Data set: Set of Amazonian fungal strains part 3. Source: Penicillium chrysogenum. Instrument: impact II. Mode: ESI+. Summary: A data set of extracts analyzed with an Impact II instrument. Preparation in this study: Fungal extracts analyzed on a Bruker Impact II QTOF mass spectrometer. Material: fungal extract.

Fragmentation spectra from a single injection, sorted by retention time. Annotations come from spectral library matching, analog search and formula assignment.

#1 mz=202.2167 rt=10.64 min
69.070:5.3 C5H9+ loss of C7H19NO;
71.086:64.8 C5H11+ loss of C7H17NO;
76.076:90.0 C3H10NO+ loss of C9H18;
77.079:6.0;
80.050:2.1;
83.088:2.2;
85.102:62.5 C6H13+ loss of C6H15NO;
86.105:5.2;
89.059:2.9;
91.054:3.1;
109.066:2.1;
117.072:2.4;
119.087:4.0;
120.045:2.5;
128.062:3.9;
130.072:4.0;
145.103:6.1;
159.039:2.4;
159.118:2.5;
176.107:2.3;
200.203:2.8;
202.217:100.0 C12H28NO+ (precursor)
Annotation?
Likely formula C12H27NO ([M+H]+, ion C12H28NO+). Confidence 0.97.

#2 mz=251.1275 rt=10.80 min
65.039:30.7 C5H5+ loss of C9H14O4;
67.055:56.2 C5H7+ loss of C9H12O4;
78.040:16.3;
79.054:26.5 C6H7+ loss of C8H12O4;
81.074:16.6;
83.013:20.5 C4H3O2+ loss of C10H16O2;
85.101:17.3 C6H13+ loss of C8H6O4;
91.057:21.2;
95.049:95.8 C6H7O+ loss of C8H12O3;
96.053:34.6;
105.070:20.8 C8H9+ loss of C6H10O4;
121.064:17.7;
123.044:18.4 C7H7O2+ loss of C7H12O2;
128.066:20.8;
145.101:17.0 C11H13+ loss of C3H6O4;
150.063:19.1;
155.064:16.6;
177.128:17.0 C12H17O+ loss of C2H2O3;
181.050:100.0 C9H9O4+ loss of C5H10;
205.118:15.9;
231.104:19.4;
249.133:17.0
What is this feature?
Composition C14H19O4+; not identified further. Confidence 0.96.
Ranked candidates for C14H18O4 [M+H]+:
- Vertinolide, CC=CC=CC(=O)CCC1(C)OC(=O)C(C)=C1O 11%
- CC=CC=CC(=O)CCC1(C)OC(O)=C(C)C1=O 3%
- other 86%

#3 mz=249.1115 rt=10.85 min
65.038:12.5 C5H5+ loss of C9H12O4;
67.054:92.7 C5H7+ loss of C9H10O4;
68.998:17.2;
73.018:12.8;
79.059:23.6;
83.013:68.2 C4H3O2+ loss of C10H14O2;
91.054:40.2 C7H7+ loss of C7H10O4;
93.070:29.7 C7H9+ loss of C7H8O4;
95.050:87.5 C6H7O+ loss of C8H10O3;
105.071:28.6;
107.048:36.2 C7H7O+ loss of C7H10O3;
115.058:18.7;
116.062:22.7 C9H8+•;
137.059:21.9;
137.096:21.9 C9H13O+ loss of C5H4O3;
151.075:42.3 C9H11O2+ loss of C5H6O2;
153.053:15.7;
160.041:13.7;
161.095:63.0 C11H13O+ loss of C3H4O3;
162.103:19.2 C11H14O+•;
181.050:100.0 C9H9O4+ loss of C5H8;
191.102:13.1
Annotation?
Composition C14H17O4+; not identified further. Confidence 0.98.

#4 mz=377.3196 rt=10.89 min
67.055:8.5 C5H7+;
69.070:100.0 C5H9+;
79.054:13.2 C6H7+;
81.070:46.8 C6H9+;
83.086:51.3 C6H11+;
95.086:17.3 C7H11+;
109.101:16.9 C8H13+;
125.133:40.0 C9H17+;
129.070:11.4 C10H9+;
143.086:15.1 C11H11+;
155.086:15.6 C12H11+;
157.101:17.2 C12H13+;
169.101:8.7 C13H13+;
183.117:26.4 C14H15+ loss of C14H26;
197.133:8.4 C15H17+ loss of C13H24;
199.148:9.1 C15H19+ loss of C13H22;
237.164:13.4 C18H21+ loss of C10H20;
251.180:41.5 C19H23+ loss of C9H18;
252.187:32.0 C19H24+•;
253.195:25.5 C19H25+ loss of C9H16;
293.227:13.9 C22H29+ loss of C6H12;
377.320:88.8 C28H41+ (precursor)
Best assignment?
Composition C28H41+; not identified further. Confidence 1.00.

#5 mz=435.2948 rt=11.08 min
67.055:3.7 C5H7+;
83.049:17.6 C5H7O+;
89.060:67.0 C4H9O2+;
99.044:3.5;
101.096:13.7 C6H13O+ (*CCOCCCC);
107.071:11.2 C4H11O3+;
111.044:37.0 C6H7O2+;
113.060:10.5 C6H9O2+;
127.076:8.6 C7H11O2+;
145.122:72.9 C8H17O2+ (*CCOCCOCCCC);
146.125:5.3;
155.070:100.0 C8H11O3+;
156.074:7.8;
157.086:21.5 C8H13O3+;
163.133:90.1 C8H19O3+ (*OCCOCCOCCCC);
164.137:4.2;
173.081:12.0 C8H13O4+;
217.107:20.2 C10H17O5+;
255.159:20.7;
261.133:7.4 C12H21O6+ loss of C10H22O2;
317.196:42.0 C16H29O6+ (*CCOC(=O)CCCCC(=O)OCCOCCOCCCC);
318.199:5.9
Which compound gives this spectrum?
Level 2: Bis[2-(2-butoxyethoxy)ethyl] hexandioate | C22H42O8 | [M+H]+ | CCCCOCCOCCOC(=O)CCCCC(=O)OCCOCCOCCCC

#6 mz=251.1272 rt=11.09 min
65.039:26.0 C5H5+ loss of C9H14O4;
67.054:72.4 C5H7+ loss of C9H12O4;
68.058:12.2;
69.070:15.1 C5H9+ loss of C9H10O4;
78.044:15.1;
79.055:18.8 C6H7+ loss of C8H12O4;
83.017:31.0;
91.054:14.3 C7H7+ loss of C7H12O4;
93.069:13.0 C7H9+ loss of C7H10O4;
95.049:87.3 C6H7O+ loss of C8H12O3;
96.052:18.0;
97.067:12.5;
109.064:11.5 C7H9O+ loss of C7H10O3;
120.088:11.5;
131.086:13.0 C10H11+ loss of C4H8O4;
135.044:13.8 C8H7O2+ loss of C6H12O2;
153.054:25.8 C8H9O3+ loss of C6H10O;
157.101:15.9 C12H13+ loss of C2H6O4;
177.092:11.5 C11H13O2+ loss of C3H6O2;
179.108:11.2;
181.050:100.0 C9H9O4+ loss of C5H10;
203.108:18.0 C13H15O2+ loss of CH4O2
Identity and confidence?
Likely formula C14H18O4 ([M+H]+, ion C14H19O4+). Confidence 0.90.

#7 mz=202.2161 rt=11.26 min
59.069:3.7;
59.989:3.3;
71.086:91.8 C5H11+ loss of C7H17NO;
71.930:3.2;
72.088:4.1;
76.076:100.0 C3H10NO+ loss of C9H18;
77.081:3.1;
81.069:4.0;
84.091:3.4;
85.101:76.7 C6H13+ loss of C6H15NO;
88.075:4.8;
91.054:3.2;
97.066:3.5;
104.063:3.0;
105.069:5.9;
127.147:4.4 C9H19+ loss of C3H9NO;
131.069:3.2;
141.058:3.9;
148.076:3.8;
154.064:3.9;
173.092:3.2;
202.217:77.6 C12H28NO+ (precursor)
Identity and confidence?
Likely formula C12H27NO ([M+H]+, ion C12H28NO+). Confidence 0.96.

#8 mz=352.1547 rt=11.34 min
221.084:6.1;
250.088:16.3 C16H12NO2+ loss of C5H10O2;
251.094:11.7 C16H13NO2+•;
254.082:5.2 C15H12NO3+ loss of C6H10O;
256.097:21.0 C15H14NO3+ loss of C6H8O;
264.101:6.8 C17H14NO2+ loss of C4H8O2;
268.097:4.3 C16H14NO3+ loss of C5H8O;
276.102:5.0 C18H14NO2+ loss of C3H8O2;
278.081:4.2 C17H12NO3+ loss of C4H10O;
279.091:6.2;
280.097:4.3 C17H14NO3+ loss of C4H8O;
282.077:22.3 C16H12NO4+ loss of C5H10;
283.079:4.2;
290.118:4.4 C19H16NO2+ loss of C2H6O2;
292.098:11.5 C18H14NO3+ loss of C3H8O;
293.103:4.6;
304.096:8.3 C19H14NO3+ loss of C2H8O;
310.109:4.1 C18H16NO4+ loss of C3H6;
318.112:14.1 C20H16NO3+ loss of CH6O;
334.144:100.0 C21H20NO3+ loss of H2O;
335.147:17.0;
352.154:57.4 C21H22NO4+ (precursor)
Identity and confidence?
Composition C21H22NO4+; not identified further. Confidence 0.94.

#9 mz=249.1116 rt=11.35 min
65.039:13.3 C5H5+ loss of C9H12O4;
67.054:48.6 C5H7+ loss of C9H10O4;
68.059:3.3;
77.038:3.2;
79.055:4.8 C6H7+ loss of C8H10O4;
83.013:9.0 C4H3O2+ loss of C10H14O2;
91.055:5.6 C7H7+ loss of C7H10O4;
95.049:100.0 C6H7O+ loss of C8H10O3;
96.053:9.1;
103.054:3.1;
107.051:3.3;
117.070:4.4 C9H9+ loss of C5H8O4;
131.049:2.9;
135.044:7.6 C8H7O2+ loss of C6H10O2;
161.059:4.1 C10H9O2+ loss of C4H8O2;
161.096:4.6 C11H13O+ loss of C3H4O3;
167.070:4.5 C9H11O3+ loss of C5H6O;
181.050:25.8 C9H9O4+ loss of C5H8;
183.056:2.9;
189.092:4.6 C12H13O2+ loss of C2H4O2;
193.049:3.6;
203.108:3.0
Which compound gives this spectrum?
Composition C14H17O4+; not identified further. Possibly formed in the source. Confidence 1.00.

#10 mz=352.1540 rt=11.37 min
83.013:4.0;
172.077:4.3;
198.092:4.1 C13H12NO+ loss of C8H10O3;
226.088:5.7 C14H12NO2+ loss of C7H10O2;
234.092:6.0 C16H12NO+ loss of C5H10O3;
250.087:16.8 C16H12NO2+ loss of C5H10O2;
251.093:7.6;
256.097:26.9 C15H14NO3+ loss of C6H8O;
264.102:5.6 C17H14NO2+ loss of C4H8O2;
276.103:4.6 C18H14NO2+ loss of C3H8O2;
278.081:4.7 C17H12NO3+ loss of C4H10O;
279.089:4.9;
280.098:4.1 C17H14NO3+ loss of C4H8O;
282.077:25.1 C16H12NO4+ loss of C5H10;
292.097:11.8 C18H14NO3+ loss of C3H8O;
293.103:4.7;
304.097:10.4 C19H14NO3+ loss of C2H8O;
310.109:6.4 C18H16NO4+ loss of C3H6;
318.113:9.6 C20H16NO3+ loss of CH6O;
334.144:100.0 C21H20NO3+ loss of H2O;
335.147:16.3;
352.155:56.3 C21H22NO4+ (precursor)
What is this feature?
Composition C21H22NO4+; not identified further. Confidence 0.94.

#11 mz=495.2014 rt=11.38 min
67.054:23.4 C5H7+;
83.013:13.8 C4H3O2+;
89.060:16.1;
95.049:100.0 C6H7O+;
133.086:14.8;
137.023:11.2 C7H5O3+;
151.039:9.2 C8H7O3+;
153.019:9.9 C7H5O4+;
179.034:13.4 C9H7O4+;
181.050:14.0 C9H9O4+;
211.076:8.0 C14H11O2+;
231.102:8.8 C14H15O3+;
239.071:7.4 C15H11O3+;
257.081:15.0 C15H13O4+;
259.097:17.5 C15H15O4+;
275.092:22.4 C15H15O5+;
276.098:8.0;
409.129:11.5 C23H21O7+ loss of C5H10O;
459.180:7.7 C28H27O6+ loss of 2 H2O;
477.191:38.2 C28H29O7+ loss of H2O;
478.194:7.5;
495.202:64.6 C28H31O8+ (precursor)
Annotation?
Composition C28H31O8+; not identified further. Confidence 0.97.

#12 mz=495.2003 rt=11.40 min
67.054:22.0 C5H7+;
83.013:15.5 C4H3O2+;
89.060:11.2;
95.049:100.0 C6H7O+;
133.086:9.7;
137.024:9.4 C7H5O3+;
151.039:9.1 C8H7O3+;
153.018:8.7 C7H5O4+;
179.034:17.4 C9H7O4+;
181.050:15.3 C9H9O4+;
197.044:9.6 C9H9O5+;
211.075:8.8 C14H11O2+;
231.102:12.8 C14H15O3+;
239.071:9.6 C15H11O3+;
257.082:15.6 C15H13O4+;
259.096:17.6 C15H15O4+;
275.092:23.5 C15H15O5+;
276.099:12.2 C15H16O5+•;
459.181:9.5 C28H27O6+ loss of 2 H2O;
477.192:41.7 C28H29O7+ loss of H2O;
478.194:10.7;
495.202:68.3 C28H31O8+ (precursor)
What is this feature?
Composition C28H31O8+; not identified further. Confidence 0.97.

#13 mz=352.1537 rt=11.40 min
183.069:3.1;
208.076:3.3;
221.084:4.3;
226.090:3.4;
234.092:3.4;
250.086:12.6 C16H12NO2+ loss of C5H10O2;
251.094:4.9;
256.098:22.8 C15H14NO3+ loss of C6H8O;
257.102:4.2;
264.103:6.4 C17H14NO2+ loss of C4H8O2;
278.082:5.1 C17H12NO3+ loss of C4H10O;
279.088:4.6;
282.076:19.3 C16H12NO4+ loss of C5H10;
283.080:3.2;
292.097:8.9 C18H14NO3+ loss of C3H8O;
293.104:3.9;
304.096:7.6 C19H14NO3+ loss of C2H8O;
310.108:3.9;
318.112:9.0 C20H16NO3+ loss of CH6O;
334.144:100.0 C21H20NO3+ loss of H2O;
335.147:16.8;
352.154:45.0 C21H22NO4+ (precursor)
What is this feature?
Composition C21H22NO4+; not identified further. Confidence 0.94.

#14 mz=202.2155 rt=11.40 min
58.065:10.9 C3H8N+ loss of C9H20O;
69.070:5.2 C5H9+ loss of C7H19NO;
71.052:4.8;
71.086:100.0 C5H11+ loss of C7H17NO;
72.089:10.0;
76.076:97.6 C3H10NO+ loss of C9H18;
77.043:5.7;
77.074:3.9;
83.086:9.3 C6H11+ loss of C6H17NO;
85.101:83.6 C6H13+ loss of C6H15NO;
86.104:8.0;
91.054:3.6;
103.053:8.8;
116.060:3.7;
128.062:5.4;
130.076:3.5;
135.044:8.5;
146.097:3.8;
159.085:4.4;
159.118:6.5;
185.189:4.5 C12H25O+ loss of NH3;
202.218:82.8 C12H28NO+ (precursor)
Identity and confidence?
Likely formula C12H27NO ([M+H]+, ion C12H28NO+). Confidence 0.95.

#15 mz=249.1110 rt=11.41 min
65.039:13.4 C5H5+ loss of C9H12O4;
67.017:3.0;
67.055:36.5 C5H7+ loss of C9H10O4;
68.058:2.9;
77.038:3.6;
79.054:5.2 C6H7+ loss of C8H10O4;
83.013:8.6 C4H3O2+ loss of C10H14O2;
91.054:2.2;
95.049:100.0 C6H7O+ loss of C8H10O3;
96.053:6.0;
105.070:2.4;
107.049:3.3;
117.070:2.4;
135.044:7.9 C8H7O2+ loss of C6H10O2;
153.056:2.6;
181.050:45.7 C9H9O4+ loss of C5H8;
181.086:5.3 C10H13O3+ loss of C4H4O;
182.053:3.0;
189.092:3.8;
207.066:2.8
Which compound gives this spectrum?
Composition C14H17O4+; not identified further. Confidence 1.00.

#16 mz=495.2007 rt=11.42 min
67.054:23.0 C5H7+;
83.013:19.1 C4H3O2+;
89.060:13.7;
95.049:100.0 C6H7O+;
133.086:9.4;
137.024:12.7 C7H5O3+;
151.039:9.1 C8H7O3+;
153.018:9.6 C7H5O4+;
179.034:16.3 C9H7O4+;
181.049:11.4 C9H9O4+;
197.045:7.3 C9H9O5+;
211.075:8.1 C14H11O2+;
231.103:9.5 C14H15O3+;
239.071:9.6 C15H11O3+;
257.081:12.6 C15H13O4+;
259.097:13.3 C15H15O4+;
275.092:23.6 C15H15O5+;
276.099:8.7;
459.180:7.3 C28H27O6+ loss of 2 H2O;
477.192:44.7 C28H29O7+ loss of H2O;
478.194:8.2;
495.201:57.8 C28H31O8+ (precursor)
Annotation?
Composition C28H31O8+; not identified further. Confidence 0.97.

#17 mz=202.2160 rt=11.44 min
70.955:2.5;
71.086:97.9 C5H11+ loss of C7H17NO;
76.076:100.0 C3H10NO+ loss of C9H18;
79.055:3.1;
85.101:81.6 C6H13+ loss of C6H15NO;
86.105:5.2;
91.055:2.6;
93.070:3.1;
95.049:3.9;
95.086:3.2;
105.072:10.9;
106.070:2.6;
115.055:4.6;
127.151:4.2;
131.094:4.6;
132.044:5.2;
133.101:2.9;
135.046:3.1;
141.073:3.8;
144.089:2.9;
172.076:3.1;
202.217:88.2 C12H28NO+ (precursor)
Annotation?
Likely formula C12H27NO ([M+H]+, ion C12H28NO+). Confidence 0.96.

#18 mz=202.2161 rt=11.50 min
69.069:3.5 C5H9+ loss of C7H19NO;
71.085:67.7 C5H11+ loss of C7H17NO;
72.089:8.1;
73.989:2.7;
76.076:82.2 C3H10NO+ loss of C9H18;
77.079:5.8;
85.065:3.0;
85.101:70.6 C6H13+ loss of C6H15NO;
93.069:2.9;
103.055:2.8;
105.071:5.2;
119.094:3.9;
127.147:3.3;
134.055:2.5;
135.044:2.8;
143.072:2.4;
144.047:2.3;
147.118:2.3;
161.095:3.5;
184.207:3.7 C12H26N+ loss of H2O;
185.194:3.0;
202.217:100.0 C12H28NO+ (precursor)
Which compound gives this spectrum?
Likely formula C12H27NO ([M+H]+, ion C12H28NO+). Confidence 0.96.

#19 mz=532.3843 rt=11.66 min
71.086:7.5 C5H11+;
89.060:28.7;
91.055:7.2 C7H7+;
93.070:6.1 C7H9+;
107.049:5.0 C7H7O+;
109.065:4.0 C7H9O+;
121.065:63.5 C8H9O+;
133.086:21.6;
147.081:10.1 C10H11O+;
149.096:99.7 C10H13O+;
150.100:9.9;
177.113:11.3;
207.138:36.5 C13H19O2+;
221.139:3.9;
233.190:10.5 C16H25O+;
265.180:5.8 C16H25O3+;
277.217:12.3 C18H29O2+;
321.243:5.8;
403.233:20.6 C20H35O8+ loss of C8H19N;
515.358:100.0 C28H51O8+ loss of NH3;
516.361:28.9;
532.385:55.7 C28H54NO8+ (precursor)
Best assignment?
Likely formula C28H50O8 ([M+NH4]+, ion C28H54NO8+). Confidence 0.99.
Ranked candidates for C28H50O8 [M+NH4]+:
- CC(C)(C)CC(C)(C)c1ccc(OCCOCCOCCOCCOCCOCCOCCO)cc1 47%
- CCCCCCCCc1ccccc1OCCOCCOCCOCCOCCOCCOCCO 3%
- other 50%

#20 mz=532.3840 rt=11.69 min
71.086:6.9 C5H11+;
89.060:24.4;
91.054:5.3 C7H7+;
93.070:5.9 C7H9+;
107.049:5.0 C7H7O+;
121.065:58.2 C8H9O+;
133.086:17.8;
147.081:9.4 C10H11O+;
149.096:100.0 C10H13O+;
150.100:7.8;
165.092:4.9 C10H13O2+;
177.113:10.6;
207.139:32.9 C13H19O2+;
221.139:4.0;
233.191:8.6 C16H25O+;
265.179:5.8 C16H25O3+;
277.217:11.6 C18H29O2+;
321.243:5.2;
403.233:19.9 C20H35O8+ loss of C8H19N;
515.358:86.8 C28H51O8+ loss of NH3;
516.362:22.3;
532.384:47.4 C28H54NO8+ (precursor)
What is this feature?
Likely formula C28H50O8 ([M+NH4]+, ion C28H54NO8+). Confidence 0.99.
Ranked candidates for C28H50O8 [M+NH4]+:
- CC(C)(C)CC(C)(C)c1ccc(OCCOCCOCCOCCOCCOCCOCCO)cc1 47%
- CCCCCCCCc1ccccc1OCCOCCOCCOCCOCCOCCOCCO 3%
- other 50%

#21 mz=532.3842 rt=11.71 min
71.086:6.7 C5H11+;
89.060:26.1;
91.054:6.7 C7H7+;
93.070:6.4 C7H9+;
107.049:5.2 C7H7O+;
121.065:59.4 C8H9O+;
122.069:4.5;
133.086:19.4;
147.081:8.9 C10H11O+;
149.096:87.1 C10H13O+;
150.100:7.2;
165.091:5.5 C10H13O2+;
177.113:11.9;
207.138:30.9 C13H19O2+;
233.190:8.2 C16H25O+;
265.180:5.3 C16H25O3+;
277.216:15.1 C18H29O2+;
321.243:5.6;
403.233:22.7 C20H35O8+ loss of C8H19N;
515.358:100.0 C28H51O8+ loss of NH3;
516.362:26.6;
532.385:49.5 C28H54NO8+ (precursor)
Which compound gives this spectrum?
Likely formula C28H50O8 ([M+NH4]+, ion C28H54NO8+). Confidence 0.99.
Ranked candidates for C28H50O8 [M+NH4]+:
- CC(C)(C)CC(C)(C)c1ccc(OCCOCCOCCOCCOCCOCCOCCO)cc1 47%
- CCCCCCCCc1ccccc1OCCOCCOCCOCCOCCOCCOCCO 3%
- other 50%

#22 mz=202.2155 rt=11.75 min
69.071:5.9 C5H9+ loss of C7H19NO;
70.962:3.0;
71.086:88.0 C5H11+ loss of C7H17NO;
72.089:8.2;
72.936:3.1;
76.076:77.2 C3H10NO+ loss of C9H18;
77.080:2.0;
83.085:3.5 C6H11+ loss of C6H17NO;
85.101:80.7 C6H13+ loss of C6H15NO;
86.105:7.2;
91.054:3.3;
103.055:3.7;
125.137:3.7;
138.057:3.0;
141.963:6.9;
147.119:2.6;
155.974:2.8;
167.074:2.2;
185.192:3.7;
188.079:3.0;
200.199:2.6;
202.217:100.0 C12H28NO+ (precursor)
Annotation?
Likely formula C12H27NO ([M+H]+, ion C12H28NO+). Confidence 0.96.

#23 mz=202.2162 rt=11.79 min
69.070:4.6 C5H9+ loss of C7H19NO;
71.086:44.5 C5H11+ loss of C7H17NO;
72.090:6.8;
76.076:84.9 C3H10NO+ loss of C9H18;
77.080:3.0;
79.059:4.4;
81.070:4.9 C6H9+ loss of C6H19NO;
83.084:4.5;
85.101:100.0 C6H13+ loss of C6H15NO;
91.041:3.5;
93.070:3.1;
96.081:2.5;
105.071:4.5;
114.983:2.6;
115.054:2.4;
116.061:2.5;
127.148:4.8 C9H19+ loss of C3H9NO;
128.082:2.7;
129.070:3.5;
133.102:2.5;
185.192:3.7;
202.217:68.2 C12H28NO+ (precursor)
Annotation?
Likely formula C12H27NO ([M+H]+, ion C12H28NO+). Confidence 0.97.

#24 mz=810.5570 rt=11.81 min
71.086:3.0 C5H11+;
87.044:4.0 C4H7O2+;
89.060:19.6 C4H9O2+;
90.063:0.7;
95.049:0.7;
121.065:2.5 C8H9O+;
131.071:1.3 C6H11O3+;
133.086:14.5 C6H13O3+;
134.090:0.8;
135.081:0.6;
147.081:2.0 C10H11O+;
149.097:0.8 C10H13O+;
163.113:0.8 C11H15O+;
165.091:2.3 C10H13O2+;
177.112:2.2 C8H17O4+;
247.206:8.2 C17H27O+;
248.210:1.5;
291.232:5.3 C19H31O2+;
292.236:1.2;
793.531:2.0 C41H77O14+ loss of NH3;
808.542:2.3;
810.557:100.0 C41H80NO14+ (precursor)
Which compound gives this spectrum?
Likely formula C41H76O14 ([M+NH4]+, ion C41H80NO14+). Confidence 0.92.
Ranked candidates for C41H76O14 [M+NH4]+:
- CCCCCCCCCc1ccc(OCCOCCOCCOCCOCCOCCOCCOCCOCCOCCOCCOCCOCCO)cc1 46%
- CCCCCCC(C)(C)c1ccc(OCCOCCOCCOCCOCCOCCOCCOCCOCCOCCOCCOCCOCCO)cc1 7%
- CCC(C)CCC(CC)c1ccc(OCCOCCOCCOCCOCCOCCOCCOCCOCCOCCOCCOCCOCCO)cc1 5%
- CCCCCC(C)(CC)c1ccc(OCCOCCOCCOCCOCCOCCOCCOCCOCCOCCOCCOCCOCCO)cc1 4%
- other 38%

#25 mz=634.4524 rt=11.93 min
71.086:4.8 C5H11+;
85.101:1.2 C6H13+;
87.044:2.3 C4H7O2+;
89.060:22.8 C4H9O2+;
90.064:0.9;
121.065:7.7 C8H9O+;
133.086:9.3 C6H13O3+;
135.081:1.4 C9H11O+;
147.081:3.9 C10H11O+;
149.096:0.9 C10H13O+;
163.112:2.1 C11H15O+;
165.091:2.6 C10H13O2+;
177.112:2.5 C8H17O4+;
247.206:14.4 C17H27O+;
248.209:2.0;
291.232:4.4 C19H31O2+;
335.258:1.0 C21H35O3+;
491.285:1.6 C24H43O10+ loss of C9H21N;
617.426:30.2 C33H61O10+ loss of NH3;
618.430:11.1;
619.433:1.1;
634.452:100.0 C33H64NO10+ (precursor)
Best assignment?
[M+NH4]+ of C33H60O10. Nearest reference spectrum Nonoxynol-9, CCCCCCCCCc1ccc(OCCOCCOCCOCCOCCOCCOCCOCCOCCO)cc1; the fit is partial, so an isomer is as likely.
